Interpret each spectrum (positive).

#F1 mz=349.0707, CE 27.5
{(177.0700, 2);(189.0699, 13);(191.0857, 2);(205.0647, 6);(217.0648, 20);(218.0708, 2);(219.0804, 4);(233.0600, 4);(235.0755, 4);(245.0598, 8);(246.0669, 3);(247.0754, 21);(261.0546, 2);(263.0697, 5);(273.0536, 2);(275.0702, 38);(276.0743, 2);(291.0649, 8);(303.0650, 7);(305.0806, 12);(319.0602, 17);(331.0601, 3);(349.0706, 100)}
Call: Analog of Helioxanthin derivative 5-4-2 (O=C1NCc2c1cc1ccc3c(c1c2-c1ccc2c(c1)OCO2)OCO3); mass difference +0.9840, +O -HN. Ion C20H13O6+, neutral C20H12O6. Reads as NH replaced by O (such as amide to acid). The scaffold is a hypothesis.
Annotated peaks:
- 189.0699: C15H9+
- 205.0647: C15H9O+
- 217.0648: C16H9O+
- 219.0804: C16H11O+
- 233.0600: C16H9O2+
- 235.0755: C16H11O2+
- 245.0598: C17H9O2+
- 247.0754: C17H11O2+
- 261.0546: C17H9O3+ (C3H4O3 lost)
- 263.0697: C17H11O3+ (C3H2O3 lost)
- 275.0702: C18H11O3+ (C2H2O3 lost)
- 291.0649: C18H11O4+ (C2H2O2 lost)
- 303.0650: C19H11O4+ (CH2O2 lost)
- 305.0806: C19H13O4+ (CO2 lost)
- 319.0602: C19H11O5+ (CH2O lost)
- 349.0706: C20H13O6+ precursor

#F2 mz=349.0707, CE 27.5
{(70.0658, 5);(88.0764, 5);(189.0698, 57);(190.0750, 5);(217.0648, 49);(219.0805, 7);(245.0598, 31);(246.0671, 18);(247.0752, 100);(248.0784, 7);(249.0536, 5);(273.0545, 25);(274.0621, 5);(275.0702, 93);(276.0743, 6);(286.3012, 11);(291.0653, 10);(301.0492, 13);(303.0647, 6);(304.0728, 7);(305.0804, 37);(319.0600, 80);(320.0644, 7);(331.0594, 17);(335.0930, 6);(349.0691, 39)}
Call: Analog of Helioxanthin derivative 5-4-2 (O=C1NCc2c1cc1ccc3c(c1c2-c1ccc2c(c1)OCO2)OCO3); mass difference +0.9840, +O -HN. Likely C20H12O6, observed as [M+H]+. Reads as NH replaced by O (such as amide to acid). Treat the relationship as a lead only.
Annotated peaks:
- 189.0698: C15H9+
- 217.0648: C16H9O+
- 219.0805: C16H11O+
- 245.0598: C17H9O2+
- 246.0671: C17H10O2+•
- 247.0752: C17H11O2+
- 275.0702: C18H11O3+ (C2H2O3 lost)
- 291.0653: C18H11O4+ (C2H2O2 lost)
- 303.0647: C19H11O4+ (CH2O2 lost)
- 305.0804: C19H13O4+ (CO2 lost)
- 319.0600: C19H11O5+ (CH2O lost)
- 349.0691: C20H13O6+ precursor

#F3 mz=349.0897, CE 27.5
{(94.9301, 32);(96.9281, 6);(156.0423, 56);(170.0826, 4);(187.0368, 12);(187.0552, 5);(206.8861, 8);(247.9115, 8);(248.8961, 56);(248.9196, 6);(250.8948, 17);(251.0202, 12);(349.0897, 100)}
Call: No confident match or formula.

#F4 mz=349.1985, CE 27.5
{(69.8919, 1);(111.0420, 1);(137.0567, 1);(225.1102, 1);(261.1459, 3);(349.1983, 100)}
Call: Likely formula C18H30O5 ([M+Na]+, ion C18H30NaO5+).
Annotated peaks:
- 111.0420: C4H8NaO2+
- 137.0567: C6H10NaO2+
- 225.1102: C10H18NaO4+
- 261.1459: C14H22NaO3+ (C4H8O2 lost)
- 349.1983: C18H30NaO5+ precursor

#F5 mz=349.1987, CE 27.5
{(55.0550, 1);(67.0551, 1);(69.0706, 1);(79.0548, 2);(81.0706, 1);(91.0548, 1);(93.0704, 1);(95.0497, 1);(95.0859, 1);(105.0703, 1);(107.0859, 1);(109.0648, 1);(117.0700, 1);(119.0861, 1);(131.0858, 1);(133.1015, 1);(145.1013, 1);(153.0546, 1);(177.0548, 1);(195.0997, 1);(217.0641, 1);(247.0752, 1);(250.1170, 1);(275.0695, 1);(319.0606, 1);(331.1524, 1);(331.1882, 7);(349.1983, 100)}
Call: Likely formula C18H30O5 ([M+Na]+, ion C18H30NaO5+).
Annotated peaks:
- 55.0550: C4H7+
- 67.0551: C5H7+
- 69.0706: C5H9+
- 79.0548: C6H7+
- 81.0706: C6H9+
- 91.0548: C7H7+
- 93.0704: C7H9+
- 95.0497: C6H7O+
- 95.0859: C7H11+
- 105.0703: C8H9+
- 107.0859: C8H11+
- 109.0648: C7H9O+
- 117.0700: C9H9+
- 119.0861: C9H11+
- 131.0858: C10H11+
- 133.1015: C10H13+
- 145.1013: C11H13+
- 153.0546: C8H9O3+
- 177.0548: C10H9O3+
- 195.0997: C9H16NaO3+
- 331.1882: C18H28NaO4+ (H2O lost)
- 349.1983: C18H30NaO5+ precursor

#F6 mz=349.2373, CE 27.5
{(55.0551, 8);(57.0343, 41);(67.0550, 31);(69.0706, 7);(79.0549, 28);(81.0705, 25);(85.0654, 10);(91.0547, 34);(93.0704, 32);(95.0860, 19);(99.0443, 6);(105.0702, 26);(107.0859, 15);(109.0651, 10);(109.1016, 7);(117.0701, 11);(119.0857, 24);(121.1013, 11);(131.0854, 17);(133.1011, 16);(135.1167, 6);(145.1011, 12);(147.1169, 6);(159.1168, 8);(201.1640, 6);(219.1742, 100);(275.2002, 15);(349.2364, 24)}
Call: Ion formula C21H33O4+; adduct and structure open.
Annotated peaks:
- 55.0551: C4H7+
- 57.0343: C3H5O+
- 67.0550: C5H7+
- 69.0706: C5H9+
- 79.0549: C6H7+
- 81.0705: C6H9+
- 85.0654: C5H9O+
- 91.0547: C7H7+
- 93.0704: C7H9+
- 95.0860: C7H11+
- 99.0443: C5H7O2+
- 105.0702: C8H9+
- 107.0859: C8H11+
- 109.0651: C7H9O+
- 109.1016: C8H13+
- 117.0701: C9H9+
- 119.0857: C9H11+
- 121.1013: C9H13+
- 131.0854: C10H11+
- 133.1011: C10H13+
- 135.1167: C10H15+
- 145.1011: C11H13+
- 147.1169: C11H15+
- 159.1168: C12H15+
- 201.1640: C15H21+
- 219.1742: C15H23O+
- 275.2002: C18H27O2+ (C3H6O2 lost)
- 349.2364: C21H33O4+ precursor

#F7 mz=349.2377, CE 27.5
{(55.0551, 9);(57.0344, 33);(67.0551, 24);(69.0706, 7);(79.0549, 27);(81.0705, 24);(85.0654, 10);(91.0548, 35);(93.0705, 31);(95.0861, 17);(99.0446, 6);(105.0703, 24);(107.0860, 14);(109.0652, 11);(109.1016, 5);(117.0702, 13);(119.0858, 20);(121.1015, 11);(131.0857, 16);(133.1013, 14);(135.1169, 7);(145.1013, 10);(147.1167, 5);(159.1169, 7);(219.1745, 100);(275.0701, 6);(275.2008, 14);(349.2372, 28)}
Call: Ion formula C21H33O4+; adduct and structure open.
Annotated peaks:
- 55.0551: C4H7+
- 57.0344: C3H5O+
- 67.0551: C5H7+
- 69.0706: C5H9+
- 79.0549: C6H7+
- 81.0705: C6H9+
- 85.0654: C5H9O+
- 91.0548: C7H7+
- 93.0705: C7H9+
- 95.0861: C7H11+
- 99.0446: C5H7O2+
- 105.0703: C8H9+
- 107.0860: C8H11+
- 109.0652: C7H9O+
- 109.1016: C8H13+
- 117.0702: C9H9+
- 119.0858: C9H11+
- 121.1015: C9H13+
- 131.0857: C10H11+
- 133.1013: C10H13+
- 135.1169: C10H15+
- 145.1013: C11H13+
- 147.1167: C11H15+
- 159.1169: C12H15+
- 219.1745: C15H23O+
- 275.2008: C18H27O2+ (C3H6O2 lost)
- 349.2372: C21H33O4+ precursor

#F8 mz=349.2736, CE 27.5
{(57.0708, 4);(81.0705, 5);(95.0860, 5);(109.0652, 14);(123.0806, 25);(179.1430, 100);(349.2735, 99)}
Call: Ion formula C22H37O3+; adduct and structure open. Likely class: Fatty Acyls.
Annotated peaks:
- 57.0708: C4H9+
- 81.0705: C6H9+
- 95.0860: C7H11+
- 109.0652: C7H9O+
- 123.0806: C8H11O+
- 179.1430: C12H19O+
- 349.2735: C22H37O3+ precursor

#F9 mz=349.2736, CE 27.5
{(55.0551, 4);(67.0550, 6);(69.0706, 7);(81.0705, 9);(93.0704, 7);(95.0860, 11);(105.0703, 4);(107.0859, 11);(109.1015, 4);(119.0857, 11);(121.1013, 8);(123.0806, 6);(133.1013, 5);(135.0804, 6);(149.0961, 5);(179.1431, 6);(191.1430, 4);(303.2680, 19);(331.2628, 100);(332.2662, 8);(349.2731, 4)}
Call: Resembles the [M+H-2H2O]+ spectrum of FA 18:2;O3 (m/z 293.2111); the precursor differs by +C4H8. That gives C22H37O3+. Probably C4H8 more (longer chain); the site is not known. Treat the relationship as a lead only.
Annotated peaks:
- 55.0551: C4H7+
- 67.0550: C5H7+
- 69.0706: C5H9+
- 81.0705: C6H9+
- 93.0704: C7H9+
- 95.0860: C7H11+
- 105.0703: C8H9+
- 107.0859: C8H11+
- 109.1015: C8H13+
- 119.0857: C9H11+
- 121.1013: C9H13+
- 123.0806: C8H11O+
- 133.1013: C10H13+
- 135.0804: C9H11O+
- 149.0961: C10H13O+
- 179.1431: C12H19O+
- 191.1430: C13H19O+
- 303.2680: C21H35O+ (CH2O2 lost)
- 331.2628: C22H35O2+ (H2O lost)
- 349.2731: C22H37O3+ precursor

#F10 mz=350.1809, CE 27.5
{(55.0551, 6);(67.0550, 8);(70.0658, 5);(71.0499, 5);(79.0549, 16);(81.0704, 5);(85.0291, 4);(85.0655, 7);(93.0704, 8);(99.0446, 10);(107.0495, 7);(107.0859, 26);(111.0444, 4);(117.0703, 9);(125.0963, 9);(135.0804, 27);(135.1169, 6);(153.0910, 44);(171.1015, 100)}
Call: Ion formula C15H28NO8+; adduct and structure open.
Annotated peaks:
- 55.0551: C4H7+
- 67.0550: C5H7+
- 71.0499: C4H7O+
- 79.0549: C6H7+
- 81.0704: C6H9+
- 85.0291: C4H5O2+
- 85.0655: C5H9O+
- 93.0704: C7H9+
- 99.0446: C5H7O2+
- 107.0495: C7H7O+
- 107.0859: C8H11+
- 111.0444: C6H7O2+
- 117.0703: C9H9+
- 125.0963: C8H13O+
- 135.0804: C9H11O+
- 135.1169: C10H15+
- 153.0910: C9H13O2+
- 171.1015: C9H15O3+

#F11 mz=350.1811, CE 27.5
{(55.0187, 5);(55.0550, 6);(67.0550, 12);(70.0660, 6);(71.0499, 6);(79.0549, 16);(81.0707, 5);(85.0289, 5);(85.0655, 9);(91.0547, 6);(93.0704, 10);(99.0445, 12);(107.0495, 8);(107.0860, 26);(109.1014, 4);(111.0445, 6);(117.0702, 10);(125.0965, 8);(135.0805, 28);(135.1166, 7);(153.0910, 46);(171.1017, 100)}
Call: Ion formula C15H28NO8+; adduct and structure open.
Annotated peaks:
- 55.0187: C3H3O+
- 55.0550: C4H7+
- 67.0550: C5H7+
- 71.0499: C4H7O+
- 79.0549: C6H7+
- 81.0707: C6H9+
- 85.0289: C4H5O2+
- 85.0655: C5H9O+
- 91.0547: C7H7+
- 93.0704: C7H9+
- 99.0445: C5H7O2+
- 107.0495: C7H7O+
- 107.0860: C8H11+
- 109.1014: C8H13+
- 111.0445: C6H7O2+
- 117.0702: C9H9+
- 125.0965: C8H13O+
- 135.0805: C9H11O+
- 135.1166: C10H15+
- 153.0910: C9H13O2+
- 171.1017: C9H15O3+

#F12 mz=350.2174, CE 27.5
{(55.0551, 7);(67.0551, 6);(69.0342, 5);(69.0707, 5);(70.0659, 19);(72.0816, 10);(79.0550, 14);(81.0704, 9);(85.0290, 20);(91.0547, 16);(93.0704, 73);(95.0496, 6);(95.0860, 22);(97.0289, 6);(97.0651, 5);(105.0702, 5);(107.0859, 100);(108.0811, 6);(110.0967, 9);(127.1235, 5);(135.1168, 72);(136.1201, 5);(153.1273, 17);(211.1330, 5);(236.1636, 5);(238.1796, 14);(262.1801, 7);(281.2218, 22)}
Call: Ion formula C16H32NO7+; adduct and structure open. Likely class: Prenol lipids.
Annotated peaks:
- 55.0551: C4H7+
- 67.0551: C5H7+
- 69.0342: C4H5O+
- 69.0707: C5H9+
- 79.0550: C6H7+
- 81.0704: C6H9+
- 85.0290: C4H5O2+
- 91.0547: C7H7+
- 93.0704: C7H9+
- 95.0496: C6H7O+
- 95.0860: C7H11+
- 97.0289: C5H5O2+
- 97.0651: C6H9O+
- 105.0702: C8H9+
- 107.0859: C8H11+
- 135.1168: C10H15+
- 153.1273: C10H17O+
- 238.1796: C14H24NO2+

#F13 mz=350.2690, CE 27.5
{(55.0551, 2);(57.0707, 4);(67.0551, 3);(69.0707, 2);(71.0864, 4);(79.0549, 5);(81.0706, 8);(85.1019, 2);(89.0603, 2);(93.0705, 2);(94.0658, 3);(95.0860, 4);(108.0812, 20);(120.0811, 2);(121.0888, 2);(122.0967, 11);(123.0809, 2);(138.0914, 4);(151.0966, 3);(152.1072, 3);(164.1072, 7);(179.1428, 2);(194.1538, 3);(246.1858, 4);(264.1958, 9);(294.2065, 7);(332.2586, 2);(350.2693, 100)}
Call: Ion formula C21H36NO3+; adduct and structure open.
Annotated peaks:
- 55.0551: C4H7+
- 57.0707: C4H9+
- 67.0551: C5H7+
- 69.0707: C5H9+
- 71.0864: C5H11+
- 79.0549: C6H7+
- 81.0706: C6H9+
- 85.1019: C6H13+
- 93.0705: C7H9+
- 94.0658: C6H8N+
- 95.0860: C7H11+
- 108.0812: C7H10N+
- 120.0811: C8H10N+
- 122.0967: C8H12N+
- 123.0809: C8H11O+
- 138.0914: C8H12NO+
- 152.1072: C9H14NO+
- 164.1072: C10H14NO+
- 179.1428: C12H19O+
- 194.1538: C12H20NO+
- 246.1858: C16H24NO+
- 264.1958: C16H26NO2+ (C5H10O lost)
- 294.2065: C17H28NO3+ (C4H8 lost)
- 332.2586: C21H34NO2+ (H2O lost)
- 350.2693: C21H36NO3+ precursor

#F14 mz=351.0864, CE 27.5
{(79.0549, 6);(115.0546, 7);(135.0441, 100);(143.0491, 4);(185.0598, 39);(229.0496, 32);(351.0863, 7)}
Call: Ion formula C20H15O6+; adduct and structure open.
Annotated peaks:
- 79.0549: C6H7+
- 115.0546: C9H7+
- 135.0441: C8H7O2+
- 143.0491: C10H7O+
- 185.0598: C12H9O2+
- 229.0496: C13H9O4+
- 351.0863: C20H15O6+ precursor

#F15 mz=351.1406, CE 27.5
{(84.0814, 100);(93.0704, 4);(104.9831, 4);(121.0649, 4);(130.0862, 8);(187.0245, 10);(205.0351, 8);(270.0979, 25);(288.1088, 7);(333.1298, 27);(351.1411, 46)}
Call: Likely formula C14H26N2O4S2 ([M+H]+, ion C14H27N2O4S2+).
Annotated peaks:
- 84.0814: C5H10N+
- 93.0704: C7H9+
- 104.9831: C3H5S2+
- 121.0649: C8H9O+
- 130.0862: C6H12NO2+
- 187.0245: C8H11OS2+
- 205.0351: C8H13O2S2+
- 270.0979: C13H20NOS2+ (CH7NO3 lost)
- 288.1088: C13H22NO2S2+ (CH5NO2 lost)
- 333.1298: C14H25N2O3S2+ (H2O lost)
- 351.1411: C14H27N2O4S2+ precursor

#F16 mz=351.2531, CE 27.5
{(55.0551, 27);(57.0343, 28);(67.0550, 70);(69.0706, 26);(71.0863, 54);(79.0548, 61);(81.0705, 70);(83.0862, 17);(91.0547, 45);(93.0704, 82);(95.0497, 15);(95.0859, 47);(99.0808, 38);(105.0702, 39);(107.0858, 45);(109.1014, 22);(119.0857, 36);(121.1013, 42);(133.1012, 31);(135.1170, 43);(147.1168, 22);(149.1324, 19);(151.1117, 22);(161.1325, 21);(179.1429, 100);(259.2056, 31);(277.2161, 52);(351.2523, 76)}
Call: Ion formula C21H35O4+; adduct and structure open.
Annotated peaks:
- 55.0551: C4H7+
- 57.0343: C3H5O+
- 67.0550: C5H7+
- 69.0706: C5H9+
- 71.0863: C5H11+
- 79.0548: C6H7+
- 81.0705: C6H9+
- 83.0862: C6H11+
- 91.0547: C7H7+
- 93.0704: C7H9+
- 95.0497: C6H7O+
- 95.0859: C7H11+
- 99.0808: C6H11O+
- 105.0702: C8H9+
- 107.0858: C8H11+
- 109.1014: C8H13+
- 119.0857: C9H11+
- 121.1013: C9H13+
- 133.1012: C10H13+
- 135.1170: C10H15+
- 147.1168: C11H15+
- 149.1324: C11H17+
- 151.1117: C10H15O+
- 161.1325: C12H17+
- 179.1429: C12H19O+
- 259.2056: C18H27O+ (C3H8O3 lost)
- 277.2161: C18H29O2+ (C3H6O2 lost)
- 351.2523: C21H35O4+ precursor

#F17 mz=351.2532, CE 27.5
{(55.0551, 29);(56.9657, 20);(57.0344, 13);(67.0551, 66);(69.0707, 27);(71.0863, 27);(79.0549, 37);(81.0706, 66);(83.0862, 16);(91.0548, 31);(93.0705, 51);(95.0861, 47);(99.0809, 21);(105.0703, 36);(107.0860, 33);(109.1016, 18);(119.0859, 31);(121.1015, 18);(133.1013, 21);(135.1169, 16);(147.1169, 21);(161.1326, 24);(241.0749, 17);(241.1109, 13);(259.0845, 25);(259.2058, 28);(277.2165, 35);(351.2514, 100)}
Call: Ion formula C21H35O4+; adduct and structure open.
Annotated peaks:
- 55.0551: C4H7+
- 57.0344: C3H5O+
- 67.0551: C5H7+
- 69.0707: C5H9+
- 71.0863: C5H11+
- 79.0549: C6H7+
- 81.0706: C6H9+
- 83.0862: C6H11+
- 91.0548: C7H7+
- 93.0705: C7H9+
- 95.0861: C7H11+
- 99.0809: C6H11O+
- 105.0703: C8H9+
- 107.0860: C8H11+
- 109.1016: C8H13+
- 119.0859: C9H11+
- 121.1015: C9H13+
- 133.1013: C10H13+
- 135.1169: C10H15+
- 147.1169: C11H15+
- 161.1326: C12H17+
- 259.2058: C18H27O+ (C3H8O3 lost)
- 277.2165: C18H29O2+ (C3H6O2 lost)
- 351.2514: C21H35O4+ precursor

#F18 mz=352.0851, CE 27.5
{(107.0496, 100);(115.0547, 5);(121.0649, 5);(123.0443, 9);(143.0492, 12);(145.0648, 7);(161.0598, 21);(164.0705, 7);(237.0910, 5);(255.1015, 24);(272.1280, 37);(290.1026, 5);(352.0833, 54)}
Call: Ion formula C16H18NO6S+; adduct and structure open.
Annotated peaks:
- 107.0496: C7H7O+
- 115.0547: C9H7+
- 121.0649: C8H9O+
- 123.0443: C7H7O2+
- 143.0492: C10H7O+
- 145.0648: C10H9O+
- 161.0598: C10H9O2+
- 164.0705: C9H10NO2+
- 255.1015: C16H15O3+ (H3NO3S lost)
- 272.1280: C16H18NO3+ (SO3 lost)
- 290.1026: C15H16NO5+ (CH2OS lost)
- 352.0833: C16H18NO6S+ precursor

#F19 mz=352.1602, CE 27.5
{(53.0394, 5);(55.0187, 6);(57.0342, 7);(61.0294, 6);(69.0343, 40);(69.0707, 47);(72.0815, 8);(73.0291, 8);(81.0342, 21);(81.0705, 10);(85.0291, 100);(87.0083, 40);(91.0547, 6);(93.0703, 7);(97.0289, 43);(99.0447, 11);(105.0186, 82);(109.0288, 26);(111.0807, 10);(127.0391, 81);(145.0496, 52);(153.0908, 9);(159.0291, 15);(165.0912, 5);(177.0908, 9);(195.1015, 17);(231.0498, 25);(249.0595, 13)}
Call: Likely formula C14H22O9 ([M+NH4]+, ion C14H26NO9+).
Annotated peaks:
- 53.0394: C4H5+
- 55.0187: C3H3O+
- 57.0342: C3H5O+
- 61.0294: C2H5O2+
- 69.0343: C4H5O+
- 69.0707: C5H9+
- 73.0291: C3H5O2+
- 81.0342: C5H5O+
- 81.0705: C6H9+
- 85.0291: C4H5O2+
- 87.0083: C3H3O3+
- 91.0547: C7H7+
- 93.0703: C7H9+
- 97.0289: C5H5O2+
- 99.0447: C5H7O2+
- 105.0186: C3H5O4+
- 109.0288: C6H5O2+
- 111.0807: C7H11O+
- 127.0391: C6H7O3+
- 145.0496: C6H9O4+
- 153.0908: C9H13O2+
- 159.0291: C6H7O5+
- 165.0912: C10H13O2+
- 177.0908: C11H13O2+
- 195.1015: C11H15O3+
Candidates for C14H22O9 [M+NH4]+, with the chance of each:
- CC(C)=CCOC1OC(COC(=O)CC(=O)O)C(O)C(O)C1O (in silico) 10%
- C=CC(C)(C)OC1OC(COC(=O)CC(=O)O)C(O)C(O)C1O (in silico) 4%
- other 86%

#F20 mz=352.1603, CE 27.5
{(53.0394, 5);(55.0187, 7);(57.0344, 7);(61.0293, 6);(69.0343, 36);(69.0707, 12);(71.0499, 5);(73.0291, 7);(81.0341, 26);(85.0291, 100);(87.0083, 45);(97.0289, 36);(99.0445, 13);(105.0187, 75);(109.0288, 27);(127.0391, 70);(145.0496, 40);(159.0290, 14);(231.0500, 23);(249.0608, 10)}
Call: Likely formula C14H22O9 ([M+NH4]+, ion C14H26NO9+).
Annotated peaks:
- 53.0394: C4H5+
- 55.0187: C3H3O+
- 57.0344: C3H5O+
- 61.0293: C2H5O2+
- 69.0343: C4H5O+
- 69.0707: C5H9+
- 71.0499: C4H7O+
- 73.0291: C3H5O2+
- 81.0341: C5H5O+
- 85.0291: C4H5O2+
- 87.0083: C3H3O3+
- 97.0289: C5H5O2+
- 99.0445: C5H7O2+
- 105.0187: C3H5O4+
- 109.0288: C6H5O2+
- 127.0391: C6H7O3+
- 145.0496: C6H9O4+
- 159.0290: C6H7O5+
- 249.0608: C9H13O8+
Candidates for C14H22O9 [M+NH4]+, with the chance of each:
- CC(C)=CCOC1OC(COC(=O)CC(=O)O)C(O)C(O)C1O (in silico) 10%
- C=CC(C)(C)OC1OC(COC(=O)CC(=O)O)C(O)C(O)C1O (in silico) 4%
- other 86%

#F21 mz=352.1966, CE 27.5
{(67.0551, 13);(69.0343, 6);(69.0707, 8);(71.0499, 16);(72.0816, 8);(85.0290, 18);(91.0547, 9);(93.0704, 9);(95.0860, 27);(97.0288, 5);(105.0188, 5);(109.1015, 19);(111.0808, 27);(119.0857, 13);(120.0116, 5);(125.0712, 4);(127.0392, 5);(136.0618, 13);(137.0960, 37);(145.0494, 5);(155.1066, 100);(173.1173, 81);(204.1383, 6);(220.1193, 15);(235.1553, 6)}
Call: Likely formula C15H26O8 ([M+NH4]+, ion C15H30NO8+). Likely class: Fatty Acyls.
Annotated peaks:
- 67.0551: C5H7+
- 69.0343: C4H5O+
- 69.0707: C5H9+
- 71.0499: C4H7O+
- 85.0290: C4H5O2+
- 91.0547: C7H7+
- 93.0704: C7H9+
- 95.0860: C7H11+
- 97.0288: C5H5O2+
- 105.0188: C3H5O4+
- 109.1015: C8H13+
- 111.0808: C7H11O+
- 119.0857: C9H11+
- 127.0392: C6H7O3+
- 137.0960: C9H13O+
- 145.0494: C6H9O4+
- 155.1066: C9H15O2+
- 173.1173: C9H17O3+
- 204.1383: C13H18NO+

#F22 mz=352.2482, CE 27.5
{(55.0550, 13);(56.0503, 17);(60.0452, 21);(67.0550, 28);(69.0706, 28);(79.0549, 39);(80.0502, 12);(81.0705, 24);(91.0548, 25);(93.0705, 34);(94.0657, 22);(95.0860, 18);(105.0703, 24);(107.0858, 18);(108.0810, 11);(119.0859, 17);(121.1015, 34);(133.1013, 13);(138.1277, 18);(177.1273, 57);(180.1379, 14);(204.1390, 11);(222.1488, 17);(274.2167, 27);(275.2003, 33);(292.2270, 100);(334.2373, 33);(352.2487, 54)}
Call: Ion formula C20H34NO4+; adduct and structure open.
Annotated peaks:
- 55.0550: C4H7+
- 56.0503: C3H6N+
- 60.0452: C2H6NO+
- 67.0550: C5H7+
- 69.0706: C5H9+
- 79.0549: C6H7+
- 80.0502: C5H6N+
- 81.0705: C6H9+
- 91.0548: C7H7+
- 93.0705: C7H9+
- 94.0657: C6H8N+
- 95.0860: C7H11+
- 105.0703: C8H9+
- 107.0858: C8H11+
- 108.0810: C7H10N+
- 119.0859: C9H11+
- 121.1015: C9H13+
- 133.1013: C10H13+
- 138.1277: C9H16N+
- 177.1273: C12H17O+
- 180.1379: C11H18NO+
- 204.1390: C13H18NO+
- 222.1488: C13H20NO2+
- 274.2167: C18H28NO+ (C2H6O3 lost)
- 275.2003: C18H27O2+ (C2H7NO2 lost)
- 292.2270: C18H30NO2+ (C2H4O2 lost)
- 334.2373: C20H32NO3+ (H2O lost)
- 352.2487: C20H34NO4+ precursor

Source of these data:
Study organism: Rostellularia procumbens
MS platform: Q Exactive
Dataset: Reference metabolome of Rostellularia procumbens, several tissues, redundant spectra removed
